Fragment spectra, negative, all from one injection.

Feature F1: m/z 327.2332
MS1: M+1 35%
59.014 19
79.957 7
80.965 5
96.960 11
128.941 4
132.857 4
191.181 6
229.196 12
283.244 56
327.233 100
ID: Ion formula C22H31O2-; adduct and structure open. Class: Fatty Acyls. Possibly formed in the source. Observed at 167 s. CE 40.

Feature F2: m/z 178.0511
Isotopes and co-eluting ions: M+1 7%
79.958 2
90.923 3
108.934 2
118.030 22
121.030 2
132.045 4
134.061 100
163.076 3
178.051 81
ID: Assigned ions: 134.061 C8H8NO-, 118.030 C7H4NO-. Ion formula C9H8NO3-; adduct and structure open. Observed at 161 s. CE 40.

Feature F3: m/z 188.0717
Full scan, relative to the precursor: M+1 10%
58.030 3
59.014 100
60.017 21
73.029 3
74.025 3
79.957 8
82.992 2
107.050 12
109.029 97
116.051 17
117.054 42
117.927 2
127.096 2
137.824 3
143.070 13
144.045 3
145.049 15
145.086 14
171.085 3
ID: Ion formula C11H10NO2-; adduct and structure open. Observed at 169 s. CE 40.

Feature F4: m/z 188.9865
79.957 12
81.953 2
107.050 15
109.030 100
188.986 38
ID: Likely formula C6H6O5S ([M-H]-, ion C6H5O5S-). Observed at 159 s. CE 40.
Structure candidates for C6H6O5S [M-H]-, most likely first: Pyrocatechol sulfate, O=S(=O)(O)Oc1ccccc1O: 0.27; Quinol sulfate, O=S(=O)(O)Oc1ccc(O)cc1: 0.05; 2,6-dioxocyclohex-3-ene-1-sulfonic acid, O=C1C=CCC(=O)C1S(=O)(=O)O: 0.03; something else: 0.65

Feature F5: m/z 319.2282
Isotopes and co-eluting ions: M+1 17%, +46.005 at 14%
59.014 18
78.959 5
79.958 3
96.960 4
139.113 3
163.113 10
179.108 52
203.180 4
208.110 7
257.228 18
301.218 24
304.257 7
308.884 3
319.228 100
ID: Fragment formulas: 301.218 C20H29O2-, 257.228 C19H29-, 179.108 C11H15O2-, 59.014 C2H3O2-. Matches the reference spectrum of FA 20:4;O: C20H32O3, ion [M-H]-. (fatty acid). Observed at 162 s. CE 40.

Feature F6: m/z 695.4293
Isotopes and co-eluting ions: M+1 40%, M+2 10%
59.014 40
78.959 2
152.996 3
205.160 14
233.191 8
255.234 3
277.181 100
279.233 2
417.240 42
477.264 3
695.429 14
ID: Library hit: Antioxidant 697; C40H60N2O8; [M-H]-; CC(C)(C)c1cc(CCC(=O)OCCNC(=O)C(=O)NCCOC(=O)CCc2cc(C(C)(C)C)c(O)c(C(C)(C)C)c2)cc(C(C)(C)C)c1O. Observed at 165 s. CE 40.

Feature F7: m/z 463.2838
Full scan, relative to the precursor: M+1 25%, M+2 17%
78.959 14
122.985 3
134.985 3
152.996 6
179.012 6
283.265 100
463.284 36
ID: Likely formula C23H45O7P ([M-H]-, ion C23H44O7P-). Class: Glycerophospholipids. Observed at 172 s. CE 40.

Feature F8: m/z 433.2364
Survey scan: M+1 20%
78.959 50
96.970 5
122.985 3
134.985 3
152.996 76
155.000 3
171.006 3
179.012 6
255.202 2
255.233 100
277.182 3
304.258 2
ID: Peaks explained: 255.233 C16H31O2-, 179.012 C5H8O5P-, 152.996 C3H6O5P-, 96.970 H2O4P-, 78.959 O3P-. Ion formula C21H38O7P-; adduct and structure open. Class: Glycerophospholipids. Observed at 170 s. CE 40.

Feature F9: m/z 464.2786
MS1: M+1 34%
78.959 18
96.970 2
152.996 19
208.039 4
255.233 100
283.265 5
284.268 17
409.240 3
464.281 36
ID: Likely formula C22H44NO7P ([M-H]-, ion C22H43NO7P-). Class: Glycerophospholipids. Observed at 171 s. CE 40.

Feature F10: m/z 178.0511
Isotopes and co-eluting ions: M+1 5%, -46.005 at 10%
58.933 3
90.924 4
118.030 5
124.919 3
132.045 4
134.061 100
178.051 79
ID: Assigned ions: 134.061 C8H8NO-, 118.030 C7H4NO-. Ion formula C9H8NO3-; adduct and structure open. Observed at 171 s. CE 40.

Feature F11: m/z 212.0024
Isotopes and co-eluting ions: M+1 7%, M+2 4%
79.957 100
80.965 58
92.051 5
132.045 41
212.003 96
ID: Neutral losses: O3S (sulfur trioxide) to 132.045. C8H7NO4S, seen as [M-H]-. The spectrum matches Indoxyl sulfate, O=S(=O)(O)Oc1c[nH]c2ccccc12 (MSI level 2). Compound class: Organic acids and derivatives > Organic sulfuric acids and derivatives. Observed at 167 s. CE 40.

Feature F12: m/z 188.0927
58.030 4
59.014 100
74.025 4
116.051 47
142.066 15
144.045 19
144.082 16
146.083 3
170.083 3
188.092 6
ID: Ion formula C8H14NO4-; adduct and structure open. Observed at 169 s. CE 40.

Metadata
Acquired on: Thermo Q Exactive HF-X Orbitrap
Run type: pooled QC
Method: negative ion data-dependent MS/MS
Sample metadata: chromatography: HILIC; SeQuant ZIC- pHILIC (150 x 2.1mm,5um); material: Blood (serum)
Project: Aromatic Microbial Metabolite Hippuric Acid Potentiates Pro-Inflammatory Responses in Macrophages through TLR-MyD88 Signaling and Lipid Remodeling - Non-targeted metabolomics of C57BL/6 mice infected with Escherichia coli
